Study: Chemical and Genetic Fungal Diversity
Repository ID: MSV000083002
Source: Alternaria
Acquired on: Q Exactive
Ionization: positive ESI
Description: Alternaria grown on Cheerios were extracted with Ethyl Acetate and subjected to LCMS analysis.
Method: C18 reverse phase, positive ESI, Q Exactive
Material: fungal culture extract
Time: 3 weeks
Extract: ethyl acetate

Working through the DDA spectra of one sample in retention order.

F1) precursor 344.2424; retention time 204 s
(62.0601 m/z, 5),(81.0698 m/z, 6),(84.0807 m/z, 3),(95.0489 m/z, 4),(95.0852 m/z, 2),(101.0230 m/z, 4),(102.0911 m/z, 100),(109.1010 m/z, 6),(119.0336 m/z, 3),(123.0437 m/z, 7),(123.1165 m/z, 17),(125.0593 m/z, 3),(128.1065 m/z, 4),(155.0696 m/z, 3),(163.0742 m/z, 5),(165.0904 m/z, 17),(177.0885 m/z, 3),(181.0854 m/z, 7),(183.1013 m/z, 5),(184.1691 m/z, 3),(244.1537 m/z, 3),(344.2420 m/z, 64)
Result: Likely formula C18H33NO5 ([M+H]+, ion C18H34NO5+). Class: Fatty Acyls. (p = 0.93).
Peak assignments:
- m/z 62.0601 C2H8NO+
- m/z 81.0698 C6H9+
- m/z 95.0489 C6H7O+
- m/z 101.0230 C4H5O3+
- m/z 102.0911 C5H12NO+
- m/z 109.1010 C8H13+
- m/z 123.0437 C7H7O2+
- m/z 123.1165 C9H15+
- m/z 163.0742 C10H11O2+ (C8H23NO3 lost)
- m/z 165.0904 C10H13O2+ (C8H21NO3 lost)
- m/z 181.0854 C10H13O3+ (C8H21NO2 lost)
- m/z 183.1013 C10H15O3+ (C8H19NO2 lost)
- m/z 344.2420 C18H34NO5+ precursor
Possible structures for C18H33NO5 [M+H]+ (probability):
- CCCOC(=O)CCC(=O)OC1CC(C)(C)N(CCO)C(C)(C)C1 (in silico), p=0.07
- CC(C)OC(=O)CCC(=O)OC1CC(C)(C)N(CCO)C(C)(C)C1 (in silico), p=0.04
- other, p=0.89

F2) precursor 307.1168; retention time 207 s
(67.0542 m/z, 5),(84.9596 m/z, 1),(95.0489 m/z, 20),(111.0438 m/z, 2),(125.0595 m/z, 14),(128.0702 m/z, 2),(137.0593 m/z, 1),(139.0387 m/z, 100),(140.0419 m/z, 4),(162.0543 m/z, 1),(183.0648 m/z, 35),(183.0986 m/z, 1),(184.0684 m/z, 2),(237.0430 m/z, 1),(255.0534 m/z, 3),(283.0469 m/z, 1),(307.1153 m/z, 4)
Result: Likely formula C16H18O6 ([M+H]+, ion C16H19O6+). (p = 0.84).
Peak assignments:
- m/z 67.0542 C5H7+
- m/z 95.0489 C6H7O+
- m/z 125.0595 C7H9O2+ (C9H10O4 lost)
- m/z 139.0387 C7H7O3+ (C9H12O3 lost)
- m/z 183.0648 C9H11O4+ (C7H8O2 lost)
- m/z 307.1153 C16H19O6+ precursor

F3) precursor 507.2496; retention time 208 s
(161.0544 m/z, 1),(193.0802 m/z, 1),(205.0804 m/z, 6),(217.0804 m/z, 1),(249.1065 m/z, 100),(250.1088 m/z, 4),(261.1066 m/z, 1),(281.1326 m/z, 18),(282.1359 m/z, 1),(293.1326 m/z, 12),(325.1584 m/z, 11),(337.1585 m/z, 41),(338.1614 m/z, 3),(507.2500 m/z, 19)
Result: No annotation.

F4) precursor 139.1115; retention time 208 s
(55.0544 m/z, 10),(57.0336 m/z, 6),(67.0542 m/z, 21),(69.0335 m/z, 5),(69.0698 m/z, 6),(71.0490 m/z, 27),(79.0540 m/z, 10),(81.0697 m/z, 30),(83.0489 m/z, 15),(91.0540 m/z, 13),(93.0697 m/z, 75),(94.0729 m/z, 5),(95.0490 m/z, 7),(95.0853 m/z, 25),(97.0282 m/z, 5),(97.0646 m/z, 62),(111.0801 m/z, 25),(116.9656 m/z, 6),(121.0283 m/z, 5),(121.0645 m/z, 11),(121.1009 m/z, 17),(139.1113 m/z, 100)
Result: The ion is C9H15O+. (p = 1.00).
Peak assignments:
- m/z 55.0544 C4H7+ (C5H8O lost)
- m/z 57.0336 C3H5O+ (C6H10 lost)
- m/z 67.0542 C5H7+ (C4H8O lost)
- m/z 69.0335 C4H5O+ (C5H10 lost)
- m/z 69.0698 C5H9+ (C4H6O lost)
- m/z 71.0490 C4H7O+ (C5H8 lost)
- m/z 79.0540 C6H7+ (C3H8O lost)
- m/z 81.0697 C6H9+ (C3H6O lost)
- m/z 83.0489 C5H7O+ (C4H8 lost)
- m/z 91.0540 C7H7+ (C2H8O lost)
- m/z 93.0697 C7H9+ (C2H6O lost)
- m/z 95.0490 C6H7O+ (C3H8 lost)
- m/z 95.0853 C7H11+ (C2H4O lost)
- m/z 97.0646 C6H9O+ (C3H6 lost)
- m/z 111.0801 C7H11O+ (C2H4 lost)
- m/z 139.1113 C9H15O+ precursor

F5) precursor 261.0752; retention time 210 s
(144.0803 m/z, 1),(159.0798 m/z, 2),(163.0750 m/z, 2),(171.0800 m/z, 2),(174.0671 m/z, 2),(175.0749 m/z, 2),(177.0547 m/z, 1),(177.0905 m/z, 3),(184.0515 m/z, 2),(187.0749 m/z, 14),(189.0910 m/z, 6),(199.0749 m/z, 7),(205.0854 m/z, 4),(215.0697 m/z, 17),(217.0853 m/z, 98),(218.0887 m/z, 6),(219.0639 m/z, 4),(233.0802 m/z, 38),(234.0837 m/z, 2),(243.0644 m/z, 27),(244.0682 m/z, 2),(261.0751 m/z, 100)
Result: The ion is C14H13O5+. (p = 1.00).
Peak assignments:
- m/z 187.0749 C12H11O2+ (C2H2O3 lost)
- m/z 189.0910 C12H13O2+ (C2O3 lost)
- m/z 199.0749 C13H11O2+ (CH2O3 lost)
- m/z 205.0854 C12H13O3+ (C2O2 lost)
- m/z 215.0697 C13H11O3+ (CH2O2 lost)
- m/z 217.0853 C13H13O3+ (CO2 lost)
- m/z 233.0802 C13H13O4+ (CO lost)
- m/z 243.0644 C14H11O4+ (H2O lost)
- m/z 261.0751 C14H13O5+ precursor

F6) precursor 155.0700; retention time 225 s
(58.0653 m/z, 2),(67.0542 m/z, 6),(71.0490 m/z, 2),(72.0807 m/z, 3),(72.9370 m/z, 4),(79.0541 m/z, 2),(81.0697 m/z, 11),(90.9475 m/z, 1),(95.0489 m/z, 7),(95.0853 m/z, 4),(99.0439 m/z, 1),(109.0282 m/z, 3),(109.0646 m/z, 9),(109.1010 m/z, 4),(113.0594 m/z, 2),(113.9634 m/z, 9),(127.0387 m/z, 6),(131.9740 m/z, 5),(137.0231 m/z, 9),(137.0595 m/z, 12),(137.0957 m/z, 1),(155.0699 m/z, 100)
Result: The ion is C8H11O3+. Possibly formed in the source. (p = 0.98).
Peak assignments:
- m/z 67.0542 C5H7+ (C3H4O3 lost)
- m/z 71.0490 C4H7O+ (C4H4O2 lost)
- m/z 79.0541 C6H7+ (C2H4O3 lost)
- m/z 81.0697 C6H9+ (C2H2O3 lost)
- m/z 95.0489 C6H7O+ (C2H4O2 lost)
- m/z 99.0439 C5H7O2+ (C3H4O lost)
- m/z 109.0282 C6H5O2+ (C2H6O lost)
- m/z 109.0646 C7H9O+ (CH2O2 lost)
- m/z 113.0594 C6H9O2+ (C2H2O lost)
- m/z 127.0387 C6H7O3+ (C2H4 lost)
- m/z 137.0595 C8H9O2+ (H2O lost)
- m/z 155.0699 C8H11O3+ precursor

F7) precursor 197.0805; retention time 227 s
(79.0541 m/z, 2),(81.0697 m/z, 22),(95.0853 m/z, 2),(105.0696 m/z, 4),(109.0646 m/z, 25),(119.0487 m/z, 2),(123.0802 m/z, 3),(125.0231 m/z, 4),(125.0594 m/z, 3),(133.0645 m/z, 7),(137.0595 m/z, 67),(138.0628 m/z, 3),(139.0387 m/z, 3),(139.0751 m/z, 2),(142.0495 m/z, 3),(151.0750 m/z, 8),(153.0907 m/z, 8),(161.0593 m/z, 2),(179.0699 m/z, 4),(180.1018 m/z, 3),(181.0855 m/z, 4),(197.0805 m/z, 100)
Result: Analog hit: Terrein | CCCC1CC(=O)C(=O)C1=O | [M+H]+ | delta +42.0106 | +C2H2O. So [M+H]+ of C10H12O4. The scaffold is a hypothesis.
Peak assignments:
- m/z 79.0541 C6H7+ (C4H6O4 lost)
- m/z 81.0697 C6H9+ (C4H4O4 lost)
- m/z 109.0646 C7H9O+ (C3H4O3 lost)
- m/z 119.0487 C8H7O+ (C2H6O3 lost)
- m/z 123.0802 C8H11O+ (C2H2O3 lost)
- m/z 133.0645 C9H9O+ (CH2O2 + H2O lost)
- m/z 137.0595 C8H9O2+ (C2H4O2 lost)
- m/z 151.0750 C9H11O2+ (CH2O2 lost)
- m/z 161.0593 C10H9O2+ (2 H2O lost)
- m/z 179.0699 C10H11O3+ (H2O lost)
- m/z 197.0805 C10H13O4+ precursor

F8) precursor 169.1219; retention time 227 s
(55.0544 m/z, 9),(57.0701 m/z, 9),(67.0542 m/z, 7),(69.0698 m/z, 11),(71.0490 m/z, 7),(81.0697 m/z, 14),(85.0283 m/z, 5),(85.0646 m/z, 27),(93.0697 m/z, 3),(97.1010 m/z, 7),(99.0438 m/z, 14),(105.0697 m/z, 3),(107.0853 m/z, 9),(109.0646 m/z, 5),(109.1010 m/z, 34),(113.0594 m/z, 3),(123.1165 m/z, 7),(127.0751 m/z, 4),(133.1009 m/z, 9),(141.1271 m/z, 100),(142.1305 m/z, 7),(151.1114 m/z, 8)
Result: The ion is C10H17O2+. (p = 1.00).
Peak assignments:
- m/z 55.0544 C4H7+ (C6H10O2 lost)
- m/z 57.0701 C4H9+ (C6H8O2 lost)
- m/z 67.0542 C5H7+ (C5H10O2 lost)
- m/z 69.0698 C5H9+ (C5H8O2 lost)
- m/z 71.0490 C4H7O+ (C6H10O lost)
- m/z 81.0697 C6H9+ (C4H8O2 lost)
- m/z 85.0283 C4H5O2+ (C6H12 lost)
- m/z 85.0646 C5H9O+ (C5H8O lost)
- m/z 97.1010 C7H13+ (C3H4O2 lost)
- m/z 99.0438 C5H7O2+ (C5H10 lost)
- m/z 107.0853 C8H11+ (C2H6O2 lost)
- m/z 109.0646 C7H9O+ (C3H8O lost)
- m/z 109.1010 C8H13+ (C2H4O2 lost)
- m/z 123.1165 C9H15+ (CH2O2 lost)
- m/z 133.1009 C10H13+ (2 H2O lost)
- m/z 141.1271 C9H17O+ (CO lost)
- m/z 151.1114 C10H15O+ (H2O lost)
